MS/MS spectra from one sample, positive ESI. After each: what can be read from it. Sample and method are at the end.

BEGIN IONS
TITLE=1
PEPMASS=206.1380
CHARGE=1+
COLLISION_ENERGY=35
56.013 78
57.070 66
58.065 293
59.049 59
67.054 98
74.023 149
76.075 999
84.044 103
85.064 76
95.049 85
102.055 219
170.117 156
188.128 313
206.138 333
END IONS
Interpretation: Putatively Dexpanthenol (C9H19NO4, [M+H]+): CC(C)(CO)C(O)C(=O)NCCCO. Eluted at 2.9 min.
Peaks: 56.013 = C2H2NO+; 57.070 = C4H9+; 58.065 = C3H8N+; 59.049 = C3H7O+; 67.054 = C5H7+; 74.023 = C2H4NO2+; 76.075 = C3H10NO+; 84.044 = C4H6NO+; 85.064 = C5H9O+; 95.049 = C6H7O+; 102.055 = C4H8NO2+ from *C(=O)NCCCO; 170.117 = C9H16NO2+ (loss of 2 H2O); 188.128 = C9H18NO3+ (loss of H2O); 206.138 = precursor

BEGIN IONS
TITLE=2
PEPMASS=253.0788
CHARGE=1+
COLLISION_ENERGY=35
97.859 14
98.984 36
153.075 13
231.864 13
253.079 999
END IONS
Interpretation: Likely formula C9H14N2O5 ([M+Na]+, ion C9H14N2NaO5+). This ion alone may not settle the call. Estimated probability 0.91. Eluted at 2.9 min.
Peaks: 153.075 = C5H13O5+; 253.079 = precursor

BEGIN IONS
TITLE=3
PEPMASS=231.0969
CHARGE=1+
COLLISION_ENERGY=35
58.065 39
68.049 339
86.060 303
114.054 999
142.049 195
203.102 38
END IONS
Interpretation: Likely formula C9H14N2O5 ([M+H]+, ion C9H15N2O5+). Class: Carboxylic acids and derivatives. Estimated probability 0.98. Eluted at 2.9 min.
Candidates for C9H14N2O5 [M+H]+, with the chance of each: COC(=O)CNC(=O)C1CC(O)CN1C=O (in silico) 15%; CC(NC(=O)C1CC(O)CN1C=O)C(=O)O (in silico) 3%; none of these 82%
Peaks: 68.049 = C4H6N+; 86.060 = C4H8NO+; 114.054 = C5H8NO2+; 142.049 = C6H8NO3+ (loss of C3H7NO2)

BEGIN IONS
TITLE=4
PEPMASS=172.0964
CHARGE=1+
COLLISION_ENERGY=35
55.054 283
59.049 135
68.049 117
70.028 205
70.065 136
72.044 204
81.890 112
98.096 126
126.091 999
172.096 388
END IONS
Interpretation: The ion is C8H14NO3+. Estimated probability 1.00. Eluted at 2.9 min.
Peaks: 55.054 = C4H7+; 59.049 = C3H7O+; 68.049 = C4H6N+; 70.028 = C3H4NO+; 70.065 = C4H8N+; 72.044 = C3H6NO+; 98.096 = C6H12N+ (loss of C2H2O3); 126.091 = C7H12NO+ (loss of CH2O2); 172.096 = precursor

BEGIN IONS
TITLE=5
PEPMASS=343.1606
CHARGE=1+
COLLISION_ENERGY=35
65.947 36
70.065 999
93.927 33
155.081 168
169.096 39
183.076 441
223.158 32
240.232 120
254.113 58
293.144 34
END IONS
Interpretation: Likely formula C14H22N4O6 ([M+H]+, ion C14H23N4O6+). Estimated probability 0.91. Eluted at 3.0 min.
Candidates for C14H22N4O6 [M+H]+, with the chance of each: CC(NC(=O)C(C)NC(=O)C1CCCN1C(=O)CNC=O)C(=O)O (in silico) 21%; none of these 79%
Peaks: 70.065 = C4H8N+; 155.081 = C7H11N2O2+; 183.076 = C8H11N2O3+; 254.113 = C11H16N3O4+ (loss of C3H7NO2)

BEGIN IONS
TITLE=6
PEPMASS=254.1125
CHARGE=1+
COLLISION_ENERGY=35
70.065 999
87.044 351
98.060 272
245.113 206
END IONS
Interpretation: The ion is C11H16N3O4+. Estimated probability 0.99. Eluted at 3.0 min.
Peaks: 70.065 = C4H8N+; 87.044 = C4H7O2+; 98.060 = C5H8NO+

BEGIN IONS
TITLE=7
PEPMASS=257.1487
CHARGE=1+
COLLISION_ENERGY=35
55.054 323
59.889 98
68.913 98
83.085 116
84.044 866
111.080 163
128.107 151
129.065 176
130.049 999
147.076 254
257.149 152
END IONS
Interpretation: Likely formula C12H20N2O4 ([M+H]+, ion C12H21N2O4+). Estimated probability 0.93. Eluted at 3.0 min.
Candidates for C12H20N2O4 [M+H]+, with the chance of each: 5-amino-2-(hept-2-enoylamino)-5-oxopentanoic acid, CCCCC=CC(=O)NC(CCC(N)=O)C(=O)O (in silico) 6%; N(2)-[(2E)-3-methylhex-2-enoyl]-glutamine, CCCC(C)=CC(=O)NC(CCC(N)=O)C(=O)O 4%; none of these 90%
Peaks: 55.054 = C4H7+; 83.085 = C6H11+; 84.044 = C4H6NO+; 111.080 = C7H11O+; 128.107 = C7H14NO+; 129.065 = C5H9N2O2+; 130.049 = C5H8NO3+; 147.076 = C5H11N2O3+; 257.149 = precursor

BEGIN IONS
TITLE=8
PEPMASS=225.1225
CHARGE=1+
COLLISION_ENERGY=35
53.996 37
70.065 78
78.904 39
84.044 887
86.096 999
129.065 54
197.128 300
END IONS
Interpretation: The ion is C11H17N2O3+. Estimated probability 1.00. Eluted at 3.0 min.
Candidates, with the chance of each: Pyroglutamylleucine, CC(C)CC(NC(=O)C1CCC(=O)N1)C(=O)O as [M+H-H2O]+ 14%; CC(C)CC1NC(=O)C(CCC(=O)O)NC1=O as [M+H-H2O]+ 13%; CC(C)CC1NC(=O)C2CC(=O)CN2C1=O as [M+H]+ (in silico) 3%; none of these 70%
Peaks: 70.065 = C4H8N+; 84.044 = C4H6NO+; 86.096 = C5H12N+; 129.065 = C5H9N2O2+ (loss of C6H8O); 197.128 = C10H17N2O2+ (loss of CO)

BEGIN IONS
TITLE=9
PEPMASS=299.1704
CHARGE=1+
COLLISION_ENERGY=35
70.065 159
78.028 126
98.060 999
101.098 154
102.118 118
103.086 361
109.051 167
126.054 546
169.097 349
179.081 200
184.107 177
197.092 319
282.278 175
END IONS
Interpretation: Likely formula C13H22N4O4 ([M+H]+, ion C13H23N4O4+). Estimated probability 0.82. Eluted at 3.0 min.
Peaks: 70.065 = C4H8N+; 98.060 = C5H8NO+; 103.086 = C4H11N2O+; 109.051 = C4H5N4+; 126.054 = C6H8NO2+; 169.097 = C8H13N2O2+; 179.081 = C9H11N2O2+; 184.107 = C8H14N3O2+; 197.092 = C9H13N2O3+

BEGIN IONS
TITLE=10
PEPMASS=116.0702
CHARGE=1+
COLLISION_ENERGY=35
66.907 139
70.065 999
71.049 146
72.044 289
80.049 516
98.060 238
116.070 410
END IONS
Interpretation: The ion is C5H10NO2+. Possibly formed in the source. Estimated probability 1.00. Eluted at 3.1 min.
Peaks: 70.065 = C4H8N+ (loss of CH2O2); 71.049 = C4H7O+ (loss of CH3NO); 72.044 = C3H6NO+ (loss of C2H4O); 80.049 = C5H6N+ (loss of 2 H2O); 98.060 = C5H8NO+ (loss of H2O); 116.070 = precursor

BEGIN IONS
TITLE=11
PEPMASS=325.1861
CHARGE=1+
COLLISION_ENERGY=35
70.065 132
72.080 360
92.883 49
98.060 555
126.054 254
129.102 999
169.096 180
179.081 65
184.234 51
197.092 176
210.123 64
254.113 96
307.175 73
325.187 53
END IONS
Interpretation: Likely formula C15H24N4O4 ([M+H]+, ion C15H25N4O4+). Estimated probability 0.93. Eluted at 3.1 min.
Candidates for C15H24N4O4 [M+H]+, with the chance of each: CC(NC(=O)C1CCCN1C=O)C(=O)NCC(=O)N1CCCC1 (in silico) 16%; none of these 84%
Peaks: 70.065 = C4H8N+; 72.080 = C4H10N+; 98.060 = C5H8NO+; 126.054 = C6H8NO2+; 129.102 = C6H13N2O+; 169.096 = C8H13N2O2+; 179.081 = C9H11N2O2+; 197.092 = C9H13N2O3+; 210.123 = C10H16N3O2+; 254.113 = C11H16N3O4+ (loss of C4H9N); 307.175 = C15H23N4O3+ (loss of H2O); 325.187 = precursor

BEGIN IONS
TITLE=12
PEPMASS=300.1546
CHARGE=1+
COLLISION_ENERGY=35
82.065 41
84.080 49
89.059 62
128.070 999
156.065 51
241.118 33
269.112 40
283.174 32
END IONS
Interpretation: Likely formula C13H21N3O5 ([M+H]+, ion C13H22N3O5+). Class: Carboxylic acids and derivatives. Estimated probability 1.00. Eluted at 3.1 min.
Peaks: 82.065 = C5H8N+; 84.080 = C5H10N+; 89.059 = C4H9O2+; 128.070 = C6H10NO2+; 156.065 = C7H10NO3+; 269.112 = C12H17N2O5+ (loss of CH5N)

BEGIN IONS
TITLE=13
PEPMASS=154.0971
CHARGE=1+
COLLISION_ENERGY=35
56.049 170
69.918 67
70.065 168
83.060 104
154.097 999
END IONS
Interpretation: The ion is C7H12N3O+. Estimated probability 0.99. Eluted at 3.1 min.
Peaks: 56.049 = C3H6N+ (loss of C4H6N2O); 70.065 = C4H8N+ (loss of C3H4N2O); 83.060 = C4H7N2+ (loss of C3H5NO); 154.097 = precursor

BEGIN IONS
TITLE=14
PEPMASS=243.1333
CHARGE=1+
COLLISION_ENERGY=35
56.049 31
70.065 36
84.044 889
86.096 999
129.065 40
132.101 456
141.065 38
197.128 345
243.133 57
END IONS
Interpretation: Level 3: related to the [M+H]+ ion of Pyroglutamylvaline, CC(C)C(NC(=O)C1CCC(=O)N1)C(=O)O, with +CH2 (+14.0157 Da). (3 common, 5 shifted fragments) So [M+H]+ of C11H18N2O4. Most simply one more CH2 (methylated form or homolog), position undetermined. Treat the relationship as a lead only. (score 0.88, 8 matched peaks). Eluted at 3.1 min.
Peaks: 56.049 = C3H6N+; 70.065 = C4H8N+; 84.044 = C4H6NO+; 86.096 = C5H12N+; 129.065 = C5H9N2O2+; 132.101 = C6H14NO2+; 197.128 = C10H17N2O2+ (loss of CH2O2); 243.133 = precursor

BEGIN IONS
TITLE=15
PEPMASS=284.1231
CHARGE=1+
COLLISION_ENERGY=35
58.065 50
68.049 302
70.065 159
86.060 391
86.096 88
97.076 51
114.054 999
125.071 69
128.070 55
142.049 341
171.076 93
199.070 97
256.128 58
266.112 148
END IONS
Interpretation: Likely formula C12H17N3O5 ([M+H]+, ion C12H18N3O5+). Class: Carboxylic acids and derivatives. Estimated probability 0.86. Eluted at 3.1 min.
Candidates for C12H17N3O5 [M+H]+, with the chance of each: O=CN1CC(O)CC1C(=O)NCC(=O)N1CCCC1=O (in silico) 8%; O=C1NCC(=O)N2CC(O)CC2C(=O)N2CC(O)CC12 (in silico) 3%; none of these 89%
Peaks: 58.065 = C3H8N+; 68.049 = C4H6N+; 70.065 = C4H8N+; 86.060 = C4H8NO+; 86.096 = C5H12N+; 97.076 = C5H9N2+; 114.054 = C5H8NO2+; 125.071 = C6H9N2O+; 128.070 = C6H10NO2+; 142.049 = C6H8NO3+; 171.076 = C7H11N2O3+; 199.070 = C8H11N2O4+ (loss of C4H7NO); 256.128 = C11H18N3O4+ (loss of CO); 266.112 = C12H16N3O4+ (loss of H2O)

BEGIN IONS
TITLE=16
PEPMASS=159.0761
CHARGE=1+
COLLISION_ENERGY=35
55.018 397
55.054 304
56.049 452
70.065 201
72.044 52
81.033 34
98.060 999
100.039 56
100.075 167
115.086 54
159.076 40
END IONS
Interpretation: The ion is C6H11N2O3+. Estimated probability 0.99. Eluted at 3.1 min.
Candidates for C6H10N2O3 [M+H]+, with the chance of each: (5-oxopyrrolidin-2-yl)methylcarbamic acid, O=C(O)NCC1CCC(=O)N1 8%; 3-(2-oxo-1,3-oxazolidin-5-yl)propanamide, NC(=O)CCC1CNC(=O)O1 5%; (6-oxopiperidin-3-yl)carbamic acid, O=C(O)NC1CCC(=O)NC1 3%; none of these 84%
Peaks: 55.018 = C3H3O+; 55.054 = C4H7+; 56.049 = C3H6N+; 70.065 = C4H8N+ (loss of C2H3NO3); 72.044 = C3H6NO+ (loss of C3H5NO2); 98.060 = C5H8NO+ (loss of CH3NO2); 100.039 = C4H6NO2+ (loss of C2H5NO); 100.075 = C5H10NO+ (loss of CHNO2); 115.086 = C5H11N2O+ (loss of CO2); 159.076 = precursor

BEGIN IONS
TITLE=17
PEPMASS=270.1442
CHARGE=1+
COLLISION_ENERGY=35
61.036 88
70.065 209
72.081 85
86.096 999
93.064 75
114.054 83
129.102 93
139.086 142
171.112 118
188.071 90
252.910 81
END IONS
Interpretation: Ion formula probably C12H20N3O4+. Estimated probability 0.84. Eluted at 3.1 min.
Peaks: 70.065 = C4H8N+; 72.081 = C4H10N+; 86.096 = C5H12N+; 114.054 = C5H8NO2+; 129.102 = C6H13N2O+; 139.086 = C7H11N2O+; 171.112 = C8H15N2O2+ (loss of C4H5NO2)

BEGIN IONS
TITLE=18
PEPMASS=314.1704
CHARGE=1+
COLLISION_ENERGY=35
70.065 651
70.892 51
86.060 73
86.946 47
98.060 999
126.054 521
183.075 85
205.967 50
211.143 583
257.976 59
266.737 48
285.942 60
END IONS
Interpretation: Likely formula C14H23N3O5 ([M+H]+, ion C14H24N3O5+). Estimated probability 0.98. Eluted at 3.2 min.
Candidates for C14H23N3O5 [M+H]+, with the chance of each: CC(C)CC(NC(=O)C1CCCN1C=O)C(=O)NCC(=O)O (in silico) 8%; CCC(C)C(NC(=O)C1CCCN1C=O)C(=O)NCC(=O)O (in silico) 8%; none of these 84%
Peaks: 70.065 = C4H8N+; 86.060 = C4H8NO+; 98.060 = C5H8NO+; 126.054 = C6H8NO2+; 183.075 = C8H11N2O3+; 211.143 = C11H19N2O2+

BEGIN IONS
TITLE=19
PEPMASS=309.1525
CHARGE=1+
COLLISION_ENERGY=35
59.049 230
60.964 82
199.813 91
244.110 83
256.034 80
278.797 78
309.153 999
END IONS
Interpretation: Unknown. Eluted at 3.2 min.

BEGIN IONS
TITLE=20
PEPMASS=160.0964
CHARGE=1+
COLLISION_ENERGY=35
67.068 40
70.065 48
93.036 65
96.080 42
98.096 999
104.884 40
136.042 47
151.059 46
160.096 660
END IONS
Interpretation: The ion is C7H14NO3+. Estimated probability 0.91. Eluted at 3.2 min.
Peaks: 70.065 = C4H8N+ (loss of C3H6O3); 96.080 = C6H10N+ (loss of CH2O2 + H2O); 98.096 = C6H12N+ (loss of CH2O3); 160.096 = precursor

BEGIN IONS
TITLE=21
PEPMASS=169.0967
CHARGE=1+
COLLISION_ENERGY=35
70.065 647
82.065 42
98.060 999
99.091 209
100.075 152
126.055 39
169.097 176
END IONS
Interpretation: The ion is C8H13N2O2+. Estimated probability 1.00. Eluted at 3.3 min.
Peaks: 70.065 = C4H8N+ (loss of C4H5NO2); 82.065 = C5H8N+ (loss of C3H5NO2); 98.060 = C5H8NO+ (loss of C3H5NO); 99.091 = C5H11N2+ (loss of C3H2O2); 100.075 = C5H10NO+ (loss of C3H3NO); 169.097 = precursor

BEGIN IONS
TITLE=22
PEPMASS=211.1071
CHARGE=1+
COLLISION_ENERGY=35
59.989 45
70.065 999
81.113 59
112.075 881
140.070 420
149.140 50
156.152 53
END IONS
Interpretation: The ion is C10H15N2O3+. Class: Carboxylic acids and derivatives. Estimated probability 0.99. Eluted at 3.3 min.
Candidates for C10H16N2O4 [M+H-H2O]+, with the chance of each: CC(=O)N1CCCC1C(=O)NC(C)C(=O)O (in silico) 15%; none of these 85%
Peaks: 70.065 = C4H8N+; 112.075 = C6H10NO+ (loss of C4H5NO2); 140.070 = C7H10NO2+ (loss of C3H5NO)

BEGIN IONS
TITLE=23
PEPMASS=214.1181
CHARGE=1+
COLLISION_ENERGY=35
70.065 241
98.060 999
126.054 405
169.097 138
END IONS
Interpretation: Likely formula C9H15N3O3 ([M+H]+, ion C9H16N3O3+). Class: Carboxylic acids and derivatives. Estimated probability 0.91. Eluted at 3.3 min.
Candidates for C9H15N3O3 [M+H]+, with the chance of each: CC(NC(=O)C1CCCN1C=O)C(N)=O (in silico) 13%; 2-[[2-(2-oxopyrrolidin-1-yl)acetyl]amino]propanamide, CC(NC(=O)CN1CCCC1=O)C(N)=O 8%; none of these 79%
Peaks: 70.065 = C4H8N+; 98.060 = C5H8NO+; 126.054 = C6H8NO2+ (loss of C3H8N2O); 169.097 = C8H13N2O2+ (loss of CH3NO)

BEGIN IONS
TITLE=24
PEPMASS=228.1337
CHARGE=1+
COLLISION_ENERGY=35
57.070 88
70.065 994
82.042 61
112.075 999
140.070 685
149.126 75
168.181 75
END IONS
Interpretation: Likely formula C10H17N3O3 ([M+H]+, ion C10H18N3O3+). Class: Carboxylic acids and derivatives. Estimated probability 0.98. Eluted at 3.3 min.
Candidates for C10H17N3O3 [M+H]+, with the chance of each: CC(=O)N1CCCC1C(=O)NC(C)C(N)=O (in silico) 16%; none of these 84%
Peaks: 57.070 = C4H9+; 70.065 = C4H8N+; 112.075 = C6H10NO+; 140.070 = C7H10NO2+ (loss of C3H8N2O)

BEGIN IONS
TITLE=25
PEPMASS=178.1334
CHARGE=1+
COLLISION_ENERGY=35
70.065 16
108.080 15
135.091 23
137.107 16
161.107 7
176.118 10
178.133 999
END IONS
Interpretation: The ion is C10H16N3+. Estimated probability 1.00. Eluted at 3.3 min.
Peaks: 70.065 = C4H8N+; 108.080 = C7H10N+ (loss of C3H6N2); 135.091 = C8H11N2+ (loss of C2H5N); 137.107 = C8H13N2+ (loss of C2H3N); 161.107 = C10H13N2+ (loss of NH3); 178.133 = precursor

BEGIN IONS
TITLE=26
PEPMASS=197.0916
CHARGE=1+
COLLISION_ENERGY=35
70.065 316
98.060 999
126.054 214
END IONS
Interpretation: The ion is C9H13N2O3+. Estimated probability 0.99. Eluted at 3.3 min.
Candidates for C9H14N2O4 [M+H-H2O]+, with the chance of each: 2-[[2-(2-oxopyrrolidin-1-yl)acetyl]amino]propanoic acid, CC(NC(=O)CN1CCCC1=O)C(=O)O 23%; none of these 77%
Peaks: 70.065 = C4H8N+; 98.060 = C5H8NO+ (loss of C4H5NO2); 126.054 = C6H8NO2+ (loss of C3H5NO)

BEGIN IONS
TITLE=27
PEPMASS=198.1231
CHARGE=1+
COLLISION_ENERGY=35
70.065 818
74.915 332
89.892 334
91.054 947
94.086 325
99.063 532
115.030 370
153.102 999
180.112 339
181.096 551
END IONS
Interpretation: The ion is C9H16N3O2+. Estimated probability 0.93. Eluted at 3.4 min.
Peaks: 70.065 = C4H8N+; 91.054 = C7H7+; 153.102 = C8H13N2O+ (loss of CH3NO); 180.112 = C9H14N3O+ (loss of H2O); 181.096 = C9H13N2O2+ (loss of NH3)

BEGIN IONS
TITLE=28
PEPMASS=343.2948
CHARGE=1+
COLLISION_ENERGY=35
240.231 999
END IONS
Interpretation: Putatively Lauramidopropyl betaine (C19H39N2O3, [M]+): CCCCCCCCCCCC(=O)NCCC[N+](C)(C)CC(=O)O Chain, branch and double-bond positions are not determined. Belongs to Carboxylic acids and derivatives. Eluted at 3.4 min.
Peaks: 240.231 = C15H30NO+

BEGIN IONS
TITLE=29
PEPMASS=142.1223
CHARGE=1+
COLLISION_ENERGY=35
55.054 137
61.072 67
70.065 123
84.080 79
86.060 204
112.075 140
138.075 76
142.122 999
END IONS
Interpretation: The ion is C8H16NO+. Estimated probability 1.00. Eluted at 3.4 min.
Peaks: 55.054 = C4H7+ (loss of C4H9NO); 70.065 = C4H8N+ (loss of C4H8O); 84.080 = C5H10N+ (loss of C3H6O); 86.060 = C4H8NO+ (loss of C4H8); 112.075 = C6H10NO+ (loss of C2H6); 142.122 = precursor

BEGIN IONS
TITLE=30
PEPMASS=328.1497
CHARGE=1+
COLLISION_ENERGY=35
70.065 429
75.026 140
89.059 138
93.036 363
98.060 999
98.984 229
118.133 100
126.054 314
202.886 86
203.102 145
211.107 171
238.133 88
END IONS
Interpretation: Likely formula C14H21N3O6 ([M+H]+, ion C14H22N3O6+). Estimated probability 0.96. Eluted at 3.4 min.
Candidates for C14H21N3O6 [M+H]+, with the chance of each: CC(NC(=O)C1CC(O)CN1C(=O)C1CCCN1C=O)C(=O)O (in silico) 22%; none of these 78%
Peaks: 70.065 = C4H8N+; 89.059 = C4H9O2+; 98.060 = C5H8NO+; 118.133 = C5H16N3+; 126.054 = C6H8NO2+; 203.102 = C8H15N2O4+; 211.107 = C10H15N2O3+

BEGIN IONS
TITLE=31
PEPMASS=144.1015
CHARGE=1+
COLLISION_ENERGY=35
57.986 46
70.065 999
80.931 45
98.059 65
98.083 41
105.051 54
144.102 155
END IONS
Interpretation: The ion is C7H14NO2+. Estimated probability 0.98. Eluted at 3.5 min.
Peaks: 70.065 = C4H8N+ (loss of C3H6O2); 98.059 = C5H8NO+ (loss of C2H6O); 144.102 = precursor

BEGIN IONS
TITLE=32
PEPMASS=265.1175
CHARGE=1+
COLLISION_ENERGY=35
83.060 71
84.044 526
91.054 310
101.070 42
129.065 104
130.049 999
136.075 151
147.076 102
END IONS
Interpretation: Neutral formula C13H16N2O4 ([M+H]+); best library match Phenylacetylglutamine, SMILES N=C(O)CCC(N=C(O)Cc1ccccc1)C(=O)O. Eluted at 3.5 min.
Peaks: 83.060 = C4H7N2+; 84.044 = C4H6NO+; 91.054 = C7H7+ benzyl/tropylium; 101.070 = C4H9N2O+; 129.065 = C5H9N2O2+; 130.049 = C5H8NO3+ from *C(CCC(=N)O)C(=O)O; 136.075 = C8H10NO+ from *N=C(O)Cc1ccccc1; 147.076 = C5H11N2O3+

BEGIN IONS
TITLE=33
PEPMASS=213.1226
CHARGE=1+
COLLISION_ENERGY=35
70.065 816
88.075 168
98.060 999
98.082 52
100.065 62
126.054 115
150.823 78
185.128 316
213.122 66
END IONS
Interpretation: Likely formula C10H16N2O3 ([M+H]+, ion C10H17N2O3+). Class: Carboxylic acids and derivatives. Estimated probability 0.97. Eluted at 3.5 min.
Candidates for C10H16N2O3 [M+H]+, with the chance of each: 2-(morpholine-4-carbonyl)pyrrolidine-1-carbaldehyde, O=CN1CCCC1C(=O)N1CCOCC1 31%; none of these 69%
Peaks: 70.065 = C4H8N+; 88.075 = C4H10NO+; 98.060 = C5H8NO+; 126.054 = C6H8NO2+ (loss of C4H9NO); 185.128 = C9H17N2O2+ (loss of CO); 213.122 = precursor

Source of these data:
Organism or sample type: Homo sapiens
MS platform: Obitrap ID-X Tribrid
Sample metadata: clinical group: deceased body donor; method: HILIC, positive ESI, metabolomics; decomposition stage: Fresh; time: 2-10 days (fresh, pre-placement); material: tibial bone
Title: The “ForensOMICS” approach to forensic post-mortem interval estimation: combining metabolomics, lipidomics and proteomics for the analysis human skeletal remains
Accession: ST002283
